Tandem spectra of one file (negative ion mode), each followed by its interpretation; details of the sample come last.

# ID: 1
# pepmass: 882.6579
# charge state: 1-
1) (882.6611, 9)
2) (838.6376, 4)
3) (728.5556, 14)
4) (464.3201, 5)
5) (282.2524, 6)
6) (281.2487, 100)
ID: Unassigned. Eluted at 17.0 min. Collision energy 30.

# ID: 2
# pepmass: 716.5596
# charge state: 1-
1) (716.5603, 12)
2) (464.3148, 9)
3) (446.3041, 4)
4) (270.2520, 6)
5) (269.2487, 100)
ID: Ion formula C40H79NO7P-; adduct and structure open. Class: Glycerophospholipids. Confidence 1.00. Eluted at 17.0 min. Collision energy 30.
Peaks:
m/z 269.2487 C17H33O2-
m/z 446.3041 C23H45NO5P-
m/z 464.3148 C23H47NO6P-
m/z 716.5603 C40H79NO7P- precursor

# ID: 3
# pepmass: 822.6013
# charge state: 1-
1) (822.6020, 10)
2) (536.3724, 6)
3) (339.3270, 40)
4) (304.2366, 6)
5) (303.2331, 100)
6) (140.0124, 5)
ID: Level 3: PE 20:4_22:0 | C47H86NO8P | [M-H]-. Eluted at 17.0 min. Collision energy 30.
Peaks:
m/z 140.0124 C2H7NO4P-
m/z 303.2331 C20H31O2-
m/z 339.3270 C22H43O2-
m/z 536.3724 C27H55NO7P-
m/z 822.6020 C47H85NO8P- precursor

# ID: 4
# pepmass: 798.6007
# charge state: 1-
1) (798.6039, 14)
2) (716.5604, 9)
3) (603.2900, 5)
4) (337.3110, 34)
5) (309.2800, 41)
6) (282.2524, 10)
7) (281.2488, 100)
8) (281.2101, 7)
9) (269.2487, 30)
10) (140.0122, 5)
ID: phosphatidylethanolamine; PE 40:2; C45H86NO8P; [M-H]-. Eluted at 17.1 min. Collision energy 30.
Peaks:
m/z 140.0122 C2H7NO4P-
m/z 269.2487 C17H33O2-
m/z 281.2488 C18H33O2-
m/z 309.2800 C20H37O2-
m/z 337.3110 C22H41O2-
m/z 716.5604 C40H79NO7P- (loss of C5H6O)
m/z 798.6039 C45H85NO8P- precursor

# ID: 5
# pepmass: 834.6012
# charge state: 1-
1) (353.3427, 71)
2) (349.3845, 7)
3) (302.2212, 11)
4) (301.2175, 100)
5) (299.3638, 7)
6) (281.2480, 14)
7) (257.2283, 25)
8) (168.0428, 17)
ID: C48H85NO8P-; most likely C48H86NO8P as [M-H]-. No structure assigned. Confidence 0.99. Eluted at 17.1 min. Collision energy 30.
Peaks:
m/z 168.0428 C4H11NO4P-
m/z 257.2283 C19H29-
m/z 281.2480 C18H33O2-
m/z 301.2175 C20H29O2-
m/z 349.3845 C25H49-
m/z 353.3427 C23H45O2-

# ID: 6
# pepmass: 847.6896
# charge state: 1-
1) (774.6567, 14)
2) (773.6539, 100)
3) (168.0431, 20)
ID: Lipid SM 40:0;O2 (C45H93N2O6P, [M+CH3COO]-); chains and positions are not fixed. Confidence 0.97. Eluted at 17.2 min. Collision energy 30.
Peaks:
m/z 168.0431 C4H11NO4P-
m/z 773.6539 C44H90N2O6P- (loss of C3H6O2)

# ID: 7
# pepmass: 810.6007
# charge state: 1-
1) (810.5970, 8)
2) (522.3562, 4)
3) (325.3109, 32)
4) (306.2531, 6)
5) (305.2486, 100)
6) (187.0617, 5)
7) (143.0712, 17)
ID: Lipid: PE 20:3_21:0 (C46H86NO8P, [M-H]-). Eluted at 17.2 min. Collision energy 30.
Peaks:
m/z 143.0712 C7H11O3-
m/z 187.0617 C8H11O5-
m/z 305.2486 C20H33O2-
m/z 325.3109 C21H41O2-
m/z 522.3562 C26H53NO7P-
m/z 810.5970 C46H85NO8P- precursor

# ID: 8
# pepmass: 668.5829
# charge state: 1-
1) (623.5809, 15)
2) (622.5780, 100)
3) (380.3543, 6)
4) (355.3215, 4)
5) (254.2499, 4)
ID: Ion formula C40H78NO6-; adduct and structure open. Confidence 1.00. Eluted at 17.2 min. Collision energy 30.
Peaks:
m/z 254.2499 C16H32NO-
m/z 355.3215 C22H43O3-
m/z 380.3543 C24H46NO2-
m/z 622.5780 C39H76NO4- (loss of CH2O2)

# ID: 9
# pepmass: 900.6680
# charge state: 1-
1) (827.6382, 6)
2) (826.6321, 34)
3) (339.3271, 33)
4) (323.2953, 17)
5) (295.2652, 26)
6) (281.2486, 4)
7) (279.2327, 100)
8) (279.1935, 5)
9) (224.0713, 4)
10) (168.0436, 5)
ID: phosphatidylcholine; PC 40:2; C48H92NO8P; [M+CH3COO]-. Eluted at 17.2 min. Collision energy 30.
Peaks:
m/z 168.0436 C4H11NO4P-
m/z 224.0713 C14H10NO2-
m/z 279.2327 C18H31O2-
m/z 281.2486 C18H33O2-
m/z 295.2652 C19H35O2-
m/z 323.2953 C21H39O2-
m/z 339.3271 C22H43O2-
m/z 826.6321 C47H89NO8P- (loss of C3H6O2)

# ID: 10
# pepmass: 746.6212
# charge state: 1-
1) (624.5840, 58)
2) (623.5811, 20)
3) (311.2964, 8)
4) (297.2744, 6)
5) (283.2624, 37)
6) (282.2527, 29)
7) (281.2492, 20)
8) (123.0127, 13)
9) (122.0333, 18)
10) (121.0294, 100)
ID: No confident match or formula. Eluted at 17.2 min. Collision energy 30.

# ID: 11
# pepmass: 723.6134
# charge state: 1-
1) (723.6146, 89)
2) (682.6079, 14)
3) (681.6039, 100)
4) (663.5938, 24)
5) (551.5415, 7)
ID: Ion formula C44H83O7-; adduct and structure open. Confidence 0.99. Eluted at 17.2 min. Collision energy 30.
Peaks:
m/z 551.5415 C36H71O3- (loss of C8H12O4)
m/z 663.5938 C42H79O5- (loss of C2H4O2)
m/z 681.6039 C42H81O6- (loss of C2H2O)
m/z 723.6146 C44H83O7- precursor

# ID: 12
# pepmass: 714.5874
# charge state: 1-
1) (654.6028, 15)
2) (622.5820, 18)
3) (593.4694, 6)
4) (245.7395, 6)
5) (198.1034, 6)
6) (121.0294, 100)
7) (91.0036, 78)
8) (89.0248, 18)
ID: Ion formula C41H80NO8-; adduct and structure open. Another ion of the same compound would help confirm this. Confidence 0.96. Eluted at 17.2 min. Collision energy 30.
Peaks:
m/z 89.0248 C3H5O3-
m/z 91.0036 C2H3O4-
m/z 121.0294 C7H5O2-

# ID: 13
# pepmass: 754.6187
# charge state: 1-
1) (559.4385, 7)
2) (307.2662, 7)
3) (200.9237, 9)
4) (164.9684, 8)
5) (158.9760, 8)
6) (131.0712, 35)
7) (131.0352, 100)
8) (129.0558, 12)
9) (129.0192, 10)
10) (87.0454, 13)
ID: Ion formula C44H84NO8-; adduct and structure open. Another ion of the same compound would help confirm this. Confidence 0.91. Eluted at 17.3 min. Collision energy 30.
Peaks:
m/z 87.0454 C4H7O2-
m/z 129.0192 C5H5O4-
m/z 129.0558 C6H9O3-
m/z 131.0352 C5H7O4-
m/z 131.0712 C6H11O3-
m/z 164.9684 C3HO8-

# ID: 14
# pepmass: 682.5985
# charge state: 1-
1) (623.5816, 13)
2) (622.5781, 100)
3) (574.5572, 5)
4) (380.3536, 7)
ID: Ion formula C41H80NO6-; adduct and structure open. Confidence 1.00. Eluted at 17.3 min. Collision energy 30.
Peaks:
m/z 380.3536 C24H46NO2-
m/z 574.5572 C38H72NO2- (loss of C3H8O4)
m/z 622.5781 C39H76NO4- (loss of C2H4O2)

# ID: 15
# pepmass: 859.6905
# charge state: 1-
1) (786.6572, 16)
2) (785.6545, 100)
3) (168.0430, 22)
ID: Lipid SM 41:1;O2 (C46H93N2O6P, [M+CH3COO]-); chains and positions are not fixed. Confidence 0.97. Eluted at 17.3 min. Collision energy 30.
Peaks:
m/z 168.0430 C4H11NO4P-
m/z 785.6545 C45H90N2O6P- (loss of C3H6O2)

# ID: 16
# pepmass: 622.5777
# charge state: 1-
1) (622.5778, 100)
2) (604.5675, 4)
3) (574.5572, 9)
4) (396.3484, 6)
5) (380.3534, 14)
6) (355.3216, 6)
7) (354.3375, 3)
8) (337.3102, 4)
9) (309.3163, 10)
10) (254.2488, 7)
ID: Ion formula C39H76NO4-; adduct and structure open. Confidence 1.00. May be an in-source fragment of scan 14. Eluted at 17.3 min. Collision energy 30.
Peaks:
m/z 254.2488 C16H32NO-
m/z 309.3163 C21H41O-
m/z 354.3375 C22H44NO2-
m/z 355.3216 C22H43O3-
m/z 380.3534 C24H46NO2-
m/z 396.3484 C24H46NO3-
m/z 574.5572 C38H72NO2- (loss of CH4O2)
m/z 604.5675 C39H74NO3- (loss of H2O)
m/z 622.5778 C39H76NO4- precursor

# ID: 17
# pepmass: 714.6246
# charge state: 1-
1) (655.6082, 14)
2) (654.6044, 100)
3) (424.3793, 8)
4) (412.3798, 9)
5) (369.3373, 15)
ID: Ion formula C42H84NO7-; adduct and structure open. Class: Sphingolipids. Confidence 1.00. Eluted at 17.3 min. Collision energy 30.
Peaks:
m/z 369.3373 C23H45O3-
m/z 412.3798 C25H50NO3-
m/z 424.3793 C26H50NO3-
m/z 654.6044 C40H80NO5- (loss of C2H4O2)

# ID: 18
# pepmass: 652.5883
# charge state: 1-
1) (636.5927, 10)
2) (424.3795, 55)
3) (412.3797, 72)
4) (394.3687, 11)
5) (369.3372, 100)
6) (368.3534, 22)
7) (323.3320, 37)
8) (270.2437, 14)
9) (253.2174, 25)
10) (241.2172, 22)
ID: Ion formula C40H78NO5-; adduct and structure open. Confidence 1.00. Eluted at 17.3 min. Collision energy 30.
Peaks:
m/z 241.2172 C15H29O2-
m/z 253.2174 C16H29O2-
m/z 270.2437 C16H32NO2-
m/z 323.3320 C22H43O-
m/z 368.3534 C23H46NO2-
m/z 369.3372 C23H45O3-
m/z 394.3687 C25H48NO2-
m/z 412.3797 C25H50NO3-
m/z 424.3795 C26H50NO3-

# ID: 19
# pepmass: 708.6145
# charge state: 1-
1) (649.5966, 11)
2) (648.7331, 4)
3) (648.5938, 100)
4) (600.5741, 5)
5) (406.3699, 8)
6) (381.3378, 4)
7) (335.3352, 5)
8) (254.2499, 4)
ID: Lipid Cer 41:2;O3 (C41H79NO4, [M+CH3COO]-); chains and positions are not fixed. Confidence 0.94. Eluted at 17.3 min. Collision energy 30.
Peaks:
m/z 254.2499 C16H32NO-
m/z 381.3378 C24H45O3-
m/z 406.3699 C26H48NO2-
m/z 600.5741 C40H74NO2- (loss of C3H8O4)
m/z 648.5938 C41H78NO4- (loss of C2H4O2)

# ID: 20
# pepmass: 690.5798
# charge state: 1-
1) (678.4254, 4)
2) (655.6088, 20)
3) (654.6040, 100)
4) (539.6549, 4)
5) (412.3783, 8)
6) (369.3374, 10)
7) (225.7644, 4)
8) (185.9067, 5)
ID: Lipid Cer 40:0;O4 (C40H81NO5, [M+Cl]-); chains and positions are not fixed. Confidence 0.92. Eluted at 17.3 min. Collision energy 30.
Peaks:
m/z 369.3374 C23H45O3-
m/z 654.6040 C40H80NO5- (loss of HCl)

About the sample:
Source: Caenorhabditis elegans
Instrument: Thermo Orbitrap ID-X Tribrid
Preparation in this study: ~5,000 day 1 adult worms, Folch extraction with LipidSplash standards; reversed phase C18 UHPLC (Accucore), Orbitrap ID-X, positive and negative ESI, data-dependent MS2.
Genotype: wild type
Method: negative mode lipidomics, C18
Material: whole worms (day 1 adults)
Time: day 1 adult
Medium: NGM plates with OP50, 51 mM NaCl
Study: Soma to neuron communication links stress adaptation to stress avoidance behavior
